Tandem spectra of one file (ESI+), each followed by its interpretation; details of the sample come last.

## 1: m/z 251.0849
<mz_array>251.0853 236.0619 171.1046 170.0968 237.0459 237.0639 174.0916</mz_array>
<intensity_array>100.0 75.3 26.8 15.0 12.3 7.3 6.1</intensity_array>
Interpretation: The ion is C12H15N2O2S+. Likely class: Naphthalenes. Eluted at 1037 s.
Fragment ions: 236.0619 C11H12N2O2S+• | 251.0853 precursor

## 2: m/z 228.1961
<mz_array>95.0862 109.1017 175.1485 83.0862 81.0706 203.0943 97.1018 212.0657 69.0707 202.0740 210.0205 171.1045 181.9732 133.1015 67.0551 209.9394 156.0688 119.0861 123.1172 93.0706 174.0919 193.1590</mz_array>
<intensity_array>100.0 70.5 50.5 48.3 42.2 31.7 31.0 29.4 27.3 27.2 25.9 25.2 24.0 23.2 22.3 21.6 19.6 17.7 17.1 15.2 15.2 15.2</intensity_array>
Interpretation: The ion is C13H26NO2+. Eluted at 1053 s.
Fragment ions: 67.0551 C5H7+ | 69.0707 C5H9+ | 81.0706 C6H9+ | 83.0862 C6H11+ | 93.0706 C7H9+ | 95.0862 C7H11+ | 97.1018 C7H13+ | 109.1017 C8H13+ | 119.0861 C9H11+ | 123.1172 C9H15+ | 133.1015 C10H13+ (C3H13NO2 lost) | 175.1485 C13H19+ (2 H2O + NH3 lost) | 193.1590 C13H21O+ (H2O + NH3 lost)

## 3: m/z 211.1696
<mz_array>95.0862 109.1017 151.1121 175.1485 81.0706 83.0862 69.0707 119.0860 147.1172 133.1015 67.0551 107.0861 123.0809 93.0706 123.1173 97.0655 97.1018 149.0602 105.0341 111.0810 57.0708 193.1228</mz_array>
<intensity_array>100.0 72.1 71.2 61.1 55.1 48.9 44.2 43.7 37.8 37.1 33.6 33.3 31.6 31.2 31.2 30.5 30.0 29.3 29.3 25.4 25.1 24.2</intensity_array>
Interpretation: Likely formula C13H22O2 ([M+H]+, ion C13H23O2+). Eluted at 1063 s.
Fragment ions: 57.0708 C4H9+ | 67.0551 C5H7+ | 69.0707 C5H9+ | 81.0706 C6H9+ | 83.0862 C6H11+ | 93.0706 C7H9+ | 95.0862 C7H11+ | 97.0655 C6H9O+ | 97.1018 C7H13+ | 107.0861 C8H11+ | 109.1017 C8H13+ | 111.0810 C7H11O+ | 123.0809 C8H11O+ (C5H12O lost) | 123.1173 C9H15+ (C4H8O2 lost) | 133.1015 C10H13+ (C3H10O2 lost) | 147.1172 C11H15+ (C2H8O2 lost) | 151.1121 C10H15O+ (C3H8O lost) | 175.1485 C13H19+ (2 H2O lost)

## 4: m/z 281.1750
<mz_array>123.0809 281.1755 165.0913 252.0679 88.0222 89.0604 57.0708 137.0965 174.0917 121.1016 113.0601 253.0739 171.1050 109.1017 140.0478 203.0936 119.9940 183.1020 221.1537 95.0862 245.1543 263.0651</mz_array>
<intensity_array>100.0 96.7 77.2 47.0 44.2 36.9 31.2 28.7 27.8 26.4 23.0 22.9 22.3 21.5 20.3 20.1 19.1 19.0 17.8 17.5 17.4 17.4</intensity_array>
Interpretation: The ion is C16H25O4+. Eluted at 1066 s.
Fragment ions: 57.0708 C4H9+ | 95.0862 C7H11+ | 109.1017 C8H13+ | 113.0601 C6H9O2+ | 121.1016 C9H13+ | 123.0809 C8H11O+ | 137.0965 C9H13O+ | 140.0478 C7H8O3+• | 165.0913 C10H13O2+ | 183.1020 C10H15O3+ (C6H10O lost) | 245.1543 C16H21O2+ (2 H2O lost) | 281.1755 precursor

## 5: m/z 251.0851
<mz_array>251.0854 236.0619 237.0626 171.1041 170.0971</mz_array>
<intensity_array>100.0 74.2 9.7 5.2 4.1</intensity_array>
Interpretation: [M+H]+ of C12H14N2O2S: Dansylamide, CN(C)c1cccc2c(S(N)(=O)=O)cccc12, or an isomer much like it. Likely class: Naphthalenes. Eluted at 1068 s.
Possible structures for C12H14N2O2S [M+H]+ (probability): Dansylamide, CN(C)c1cccc2c(S(N)(=O)=O)cccc12: 0.48 | other: 0.52
Fragment ions: 236.0619 C11H12N2O2S+• | 251.0854 precursor

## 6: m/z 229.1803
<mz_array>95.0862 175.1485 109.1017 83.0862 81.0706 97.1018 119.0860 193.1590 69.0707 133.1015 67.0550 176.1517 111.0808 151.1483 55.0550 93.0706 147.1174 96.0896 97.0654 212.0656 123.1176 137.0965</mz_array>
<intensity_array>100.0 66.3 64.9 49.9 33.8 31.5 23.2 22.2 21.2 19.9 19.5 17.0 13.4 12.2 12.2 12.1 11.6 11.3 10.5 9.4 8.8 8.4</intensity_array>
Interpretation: The ion is C13H25O3+. Eluted at 1070 s.
Fragment ions: 55.0550 C4H7+ | 67.0550 C5H7+ | 69.0707 C5H9+ | 81.0706 C6H9+ | 83.0862 C6H11+ | 93.0706 C7H9+ | 95.0862 C7H11+ | 97.0654 C6H9O+ | 97.1018 C7H13+ | 109.1017 C8H13+ | 111.0808 C7H11O+ | 119.0860 C9H11+ | 123.1176 C9H15+ | 133.1015 C10H13+ (C3H12O3 lost) | 147.1174 C11H15+ (C2H10O3 lost) | 151.1483 C11H19+ (C2H6O3 lost) | 175.1485 C13H19+ (3 H2O lost) | 193.1590 C13H21O+ (2 H2O lost)

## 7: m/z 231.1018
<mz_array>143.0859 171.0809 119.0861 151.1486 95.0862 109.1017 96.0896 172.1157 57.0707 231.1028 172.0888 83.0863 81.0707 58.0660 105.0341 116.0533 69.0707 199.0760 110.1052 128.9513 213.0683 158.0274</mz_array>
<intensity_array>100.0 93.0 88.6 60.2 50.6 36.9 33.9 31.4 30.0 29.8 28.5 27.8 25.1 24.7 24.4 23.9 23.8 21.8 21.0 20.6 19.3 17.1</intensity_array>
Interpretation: The ion is C14H15O3+. Eluted at 1071 s.
Fragment ions: 57.0707 C4H9+ | 69.0707 C5H9+ | 81.0707 C6H9+ | 83.0863 C6H11+ | 95.0862 C7H11+ | 105.0341 C7H5O+ | 119.0861 C9H11+ | 143.0859 C11H11+ (C3H4O3 lost) | 171.0809 C12H11O+ (C2H4O2 lost) | 172.0888 C12H12O+• | 199.0760 C13H11O2+ (CH4O lost) | 231.1028 precursor

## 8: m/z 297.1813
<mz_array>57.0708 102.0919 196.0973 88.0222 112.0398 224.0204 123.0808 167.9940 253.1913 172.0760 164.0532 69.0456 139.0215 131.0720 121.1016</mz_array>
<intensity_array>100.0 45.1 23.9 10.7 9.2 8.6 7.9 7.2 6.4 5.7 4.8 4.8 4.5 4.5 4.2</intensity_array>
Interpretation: The ion is C15H25N2O4+. Eluted at 1074 s.
Fragment ions: 57.0708 C4H9+ | 69.0456 C3H5N2+ | 102.0919 C5H12NO+ | 112.0398 C5H6NO2+ | 121.1016 C9H13+ | 123.0808 C8H11O+ | 196.0973 C10H14NO3+ | 253.1913 C14H25N2O2+ (CO2 lost)

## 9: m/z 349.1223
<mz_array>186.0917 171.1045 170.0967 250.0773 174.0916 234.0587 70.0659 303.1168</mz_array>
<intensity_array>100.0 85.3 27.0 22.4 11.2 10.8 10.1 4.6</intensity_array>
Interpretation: The ion is C17H21N2O4S+. Likely class: Naphthalenes. Eluted at 1080 s.
Fragment ions: 70.0659 C4H8N+ | 186.0917 C12H12NO+ | 234.0587 C12H12NO2S+ | 250.0773 C12H14N2O2S+• | 303.1168 C16H19N2O2S+ (CH2O2 lost)

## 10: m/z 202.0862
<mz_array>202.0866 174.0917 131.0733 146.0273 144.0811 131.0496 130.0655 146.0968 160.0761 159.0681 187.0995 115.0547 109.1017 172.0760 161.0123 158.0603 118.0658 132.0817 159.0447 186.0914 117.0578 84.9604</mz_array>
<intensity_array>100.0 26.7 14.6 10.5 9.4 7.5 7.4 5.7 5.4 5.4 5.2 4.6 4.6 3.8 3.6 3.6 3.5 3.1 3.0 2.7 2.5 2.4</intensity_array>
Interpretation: The ion is C12H12NO2+. Eluted at 1081 s.
Fragment ions: 115.0547 C9H7+ (C3H5NO2 lost) | 118.0658 C8H8N+ (C4H4O2 lost) | 130.0655 C9H8N+ (C3H4O2 lost) | 131.0496 C9H7O+ (C3H5NO lost) | 131.0733 C9H9N+• | 132.0817 C9H10N+ (C3H2O2 lost) | 144.0811 C10H10N+ (C2H2O2 lost) | 146.0968 C10H12N+ (C2O2 lost) | 158.0603 C10H8NO+ (C2H4O lost) | 159.0447 C10H7O2+ (C2H5N lost) | 159.0681 C10H9NO+• | 160.0761 C10H10NO+ (C2H2O lost) | 172.0760 C11H10NO+ (CH2O lost) | 202.0866 precursor

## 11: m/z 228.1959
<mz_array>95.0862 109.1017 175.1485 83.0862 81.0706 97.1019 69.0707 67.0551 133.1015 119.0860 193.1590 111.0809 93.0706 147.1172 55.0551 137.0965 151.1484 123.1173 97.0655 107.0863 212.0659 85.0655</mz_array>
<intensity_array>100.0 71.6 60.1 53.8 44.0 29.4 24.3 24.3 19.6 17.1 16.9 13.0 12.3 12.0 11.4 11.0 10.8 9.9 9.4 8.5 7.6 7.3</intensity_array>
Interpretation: The ion is C13H26NO2+. Likely class: Fatty Acyls. Eluted at 1085 s.
Fragment ions: 55.0551 C4H7+ | 67.0551 C5H7+ | 69.0707 C5H9+ | 81.0706 C6H9+ | 83.0862 C6H11+ | 85.0655 C5H9O+ | 93.0706 C7H9+ | 95.0862 C7H11+ | 97.0655 C6H9O+ | 97.1019 C7H13+ | 107.0863 C8H11+ | 109.1017 C8H13+ | 111.0809 C7H11O+ | 119.0860 C9H11+ | 123.1173 C9H15+ | 133.1015 C10H13+ (C3H13NO2 lost) | 147.1172 C11H15+ (C2H11NO2 lost) | 151.1484 C11H19+ (C2H7NO2 lost) | 175.1485 C13H19+ (2 H2O + NH3 lost) | 193.1590 C13H21O+ (H2O + NH3 lost)

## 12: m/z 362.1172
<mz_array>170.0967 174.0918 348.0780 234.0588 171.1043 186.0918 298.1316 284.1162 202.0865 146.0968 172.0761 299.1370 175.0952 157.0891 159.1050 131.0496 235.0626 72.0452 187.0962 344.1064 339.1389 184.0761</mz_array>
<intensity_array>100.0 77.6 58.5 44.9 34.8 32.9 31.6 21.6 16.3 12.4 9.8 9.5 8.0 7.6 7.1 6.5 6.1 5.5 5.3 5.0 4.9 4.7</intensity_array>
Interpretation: Likely formula C17H19N3O4S ([M+H]+, ion C17H20N3O4S+). Likely class: Naphthalenes. Eluted at 1088 s.
Fragment ions: 72.0452 C3H6NO+ | 131.0496 C9H7O+ | 146.0968 C10H12N+ | 172.0761 C11H10NO+ | 186.0918 C12H12NO+ | 202.0865 C12H12NO2+ | 234.0588 C12H12NO2S+ | 284.1162 C16H16N2O3+• | 298.1316 C17H18N2O3+•

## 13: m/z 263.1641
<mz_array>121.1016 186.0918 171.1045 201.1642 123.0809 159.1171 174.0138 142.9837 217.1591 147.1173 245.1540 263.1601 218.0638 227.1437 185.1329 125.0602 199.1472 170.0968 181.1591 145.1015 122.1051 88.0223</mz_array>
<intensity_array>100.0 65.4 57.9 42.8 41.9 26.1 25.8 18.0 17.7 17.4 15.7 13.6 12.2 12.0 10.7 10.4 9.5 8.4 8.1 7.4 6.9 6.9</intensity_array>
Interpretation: The ion is C16H23O3+. Eluted at 1092 s.
Fragment ions: 121.1016 C9H13+ | 123.0809 C8H11O+ | 125.0602 C7H9O2+ | 145.1015 C11H13+ | 147.1173 C11H15+ | 159.1171 C12H15+ | 181.1591 C12H21O+ (C4H2O2 lost) | 185.1329 C14H17+ (C2H6O3 lost) | 201.1642 C15H21+ (CH2O3 lost) | 217.1591 C15H21O+ (CH2O2 lost) | 227.1437 C16H19O+ (2 H2O lost) | 245.1540 C16H21O2+ (H2O lost)

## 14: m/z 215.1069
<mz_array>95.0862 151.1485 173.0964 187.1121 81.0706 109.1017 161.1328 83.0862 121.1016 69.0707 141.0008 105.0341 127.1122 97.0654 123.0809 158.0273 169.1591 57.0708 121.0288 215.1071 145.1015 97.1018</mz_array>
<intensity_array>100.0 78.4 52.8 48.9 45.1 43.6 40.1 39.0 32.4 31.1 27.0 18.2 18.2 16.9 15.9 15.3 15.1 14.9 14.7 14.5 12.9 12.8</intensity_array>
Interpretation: Likely formula C14H14O2 ([M+H]+, ion C14H15O2+). Eluted at 1098 s.
Possible structures for C14H14O2 [M+H]+ (probability): Hydrobenzoin, OC(c1ccccc1)C(O)c1ccccc1: 0.12 | Bisphenol E, CC(c1ccc(O)cc1)c1ccc(O)cc1: 0.04 | [(1R)-1-naphthalen-2-ylethyl] acetate, CC(=O)OC(C)c1ccc2ccccc2c1: 0.03 | other: 0.81
Fragment ions: 57.0708 C4H9+ | 69.0707 C5H9+ | 81.0706 C6H9+ | 83.0862 C6H11+ | 95.0862 C7H11+ | 97.0654 C6H9O+ | 105.0341 C7H5O+ | 121.0288 C7H5O2+ (C7H10 lost) | 123.0809 C8H11O+ (C6H4O lost) | 145.1015 C11H13+ (C3H2O2 lost) | 173.0964 C12H13O+ (C2H2O lost) | 187.1121 C13H15O+ (CO lost) | 215.1071 precursor

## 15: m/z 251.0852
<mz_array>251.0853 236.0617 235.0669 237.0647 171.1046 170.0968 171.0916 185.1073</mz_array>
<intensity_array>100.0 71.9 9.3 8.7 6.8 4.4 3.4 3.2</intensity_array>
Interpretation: [M+H]+ of C12H14N2O2S: Dansylamide, CN(C)c1cccc2c(S(N)(=O)=O)cccc12, or an isomer much like it. Likely class: Naphthalenes. Eluted at 1099 s.
Possible structures for C12H14N2O2S [M+H]+ (probability): Dansylamide, CN(C)c1cccc2c(S(N)(=O)=O)cccc12: 0.48 | other: 0.52
Fragment ions: 185.1073 C12H13N2+ (H2O2S lost) | 235.0669 C12H13NO2S+• | 236.0617 C11H12N2O2S+• | 251.0853 precursor

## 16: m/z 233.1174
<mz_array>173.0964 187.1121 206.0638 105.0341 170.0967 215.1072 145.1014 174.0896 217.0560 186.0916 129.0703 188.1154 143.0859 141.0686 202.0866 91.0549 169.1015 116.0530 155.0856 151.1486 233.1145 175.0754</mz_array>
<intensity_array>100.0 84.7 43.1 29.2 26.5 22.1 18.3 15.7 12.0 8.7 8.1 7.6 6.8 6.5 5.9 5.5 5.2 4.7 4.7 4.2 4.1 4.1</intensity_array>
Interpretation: The ion is C14H17O3+. Eluted at 1104 s.
Possible structures for C14H16O3 [M+H]+ (probability): fraxinellone, CC1=C2C(=O)OC(c3ccoc3)C2(C)CCC1: 0.17 | CC1=CC(=O)C2OC(=O)CC3C=CCC1C32C: 0.09 | CC1=CCC2C=CC(=O)C3OC(=O)CC1C23C: 0.04 | other: 0.70
Fragment ions: 91.0549 C7H7+ | 105.0341 C7H5O+ | 129.0703 C10H9+ | 143.0859 C11H11+ (C3H6O3 lost) | 145.1014 C11H13+ (C3H4O3 lost) | 155.0856 C12H11+ (C2H6O3 lost) | 169.1015 C13H13+ (CH2O2 + H2O lost) | 173.0964 C12H13O+ (C2H4O2 lost) | 175.0754 C11H11O2+ (C3H6O lost) | 187.1121 C13H15O+ (CH2O2 lost) | 215.1072 C14H15O2+ (H2O lost)

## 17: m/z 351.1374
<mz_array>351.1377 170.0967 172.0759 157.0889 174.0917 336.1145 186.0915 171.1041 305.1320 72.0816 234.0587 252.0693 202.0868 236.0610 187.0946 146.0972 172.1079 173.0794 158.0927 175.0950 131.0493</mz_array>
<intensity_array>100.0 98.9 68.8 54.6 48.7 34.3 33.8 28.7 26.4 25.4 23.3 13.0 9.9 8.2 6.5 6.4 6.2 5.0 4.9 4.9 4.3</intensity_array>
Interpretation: Likely formula C17H22N2O4S ([M+H]+, ion C17H23N2O4S+). Likely class: Naphthalenes. Eluted at 1107 s.
Possible structures for C17H22N2O4S [M+H]+ (probability): CC(C)C(NS(=O)(=O)c1cccc2c(N(C)C)cccc12)C(=O)O: 0.46 | CCCC(NS(=O)(=O)c1cccc2c(N(C)C)cccc12)C(=O)O: 0.05 | other: 0.49
Fragment ions: 72.0816 C4H10N+ | 131.0493 C9H7O+ | 146.0972 C10H12N+ | 157.0889 C11H11N+• | 172.0759 C11H10NO+ | 186.0915 C12H12NO+ | 202.0868 C12H12NO2+ | 234.0587 C12H12NO2S+ | 252.0693 C12H14NO3S+ (C5H9NO lost) | 336.1145 C16H20N2O4S+• | 351.1377 precursor

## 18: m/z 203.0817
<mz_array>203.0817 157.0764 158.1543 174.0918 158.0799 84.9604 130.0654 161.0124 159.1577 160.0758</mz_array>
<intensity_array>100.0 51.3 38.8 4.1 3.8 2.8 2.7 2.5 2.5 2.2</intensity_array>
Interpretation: Likely formula C11H10N2O2 ([M+H]+, ion C11H11N2O2+). Eluted at 1110 s.
Fragment ions: 130.0654 C9H8N+ (C2H3NO2 lost) | 157.0764 C10H9N2+ (CH2O2 lost) | 160.0758 C10H10NO+ (HNCO lost) | 203.0817 precursor

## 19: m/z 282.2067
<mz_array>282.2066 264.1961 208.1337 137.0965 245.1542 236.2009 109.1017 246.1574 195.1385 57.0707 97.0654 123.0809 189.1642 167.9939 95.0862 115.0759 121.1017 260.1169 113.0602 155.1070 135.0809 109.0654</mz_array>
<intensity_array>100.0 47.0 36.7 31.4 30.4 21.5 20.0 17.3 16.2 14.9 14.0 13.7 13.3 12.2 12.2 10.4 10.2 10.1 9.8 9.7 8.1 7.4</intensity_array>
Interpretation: The ion is C16H28NO3+. Eluted at 1117 s.
Fragment ions: 57.0707 C4H9+ | 95.0862 C7H11+ | 97.0654 C6H9O+ | 109.0654 C7H9O+ | 109.1017 C8H13+ | 113.0602 C6H9O2+ | 115.0759 C6H11O2+ | 121.1017 C9H13+ | 123.0809 C8H11O+ | 135.0809 C9H11O+ | 137.0965 C9H13O+ | 155.1070 C9H15O2+ | 189.1642 C14H21+ (C2H7NO3 lost) | 195.1385 C12H19O2+ (C4H9NO lost) | 208.1337 C12H18NO2+ (C4H10O lost) | 264.1961 C16H26NO2+ (H2O lost) | 282.2066 precursor

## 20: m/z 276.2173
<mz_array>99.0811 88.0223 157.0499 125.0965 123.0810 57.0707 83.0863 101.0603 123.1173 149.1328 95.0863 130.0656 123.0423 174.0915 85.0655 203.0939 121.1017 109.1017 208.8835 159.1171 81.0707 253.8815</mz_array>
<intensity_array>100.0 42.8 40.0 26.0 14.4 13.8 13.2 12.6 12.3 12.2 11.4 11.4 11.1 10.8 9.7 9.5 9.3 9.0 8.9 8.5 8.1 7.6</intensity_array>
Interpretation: Likely formula C14H26O4 ([M+NH4]+, ion C14H30NO4+). Eluted at 1122 s.
Fragment ions: 57.0707 C4H9+ | 81.0707 C6H9+ | 83.0863 C6H11+ | 85.0655 C5H9O+ | 95.0863 C7H11+ | 99.0811 C6H11O+ | 101.0603 C5H9O2+ | 109.1017 C8H13+ | 121.1017 C9H13+ | 123.0810 C8H11O+ | 123.1173 C9H15+ | 125.0965 C8H13O+ | 149.1328 C11H17+ | 159.1171 C12H15+

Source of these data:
Source given for the study: environmental samples
Study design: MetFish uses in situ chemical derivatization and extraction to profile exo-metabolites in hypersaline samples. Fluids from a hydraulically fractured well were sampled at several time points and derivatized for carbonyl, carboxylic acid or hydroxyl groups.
Material: fracking fluid
Method: amino acid targeted analysis
Project: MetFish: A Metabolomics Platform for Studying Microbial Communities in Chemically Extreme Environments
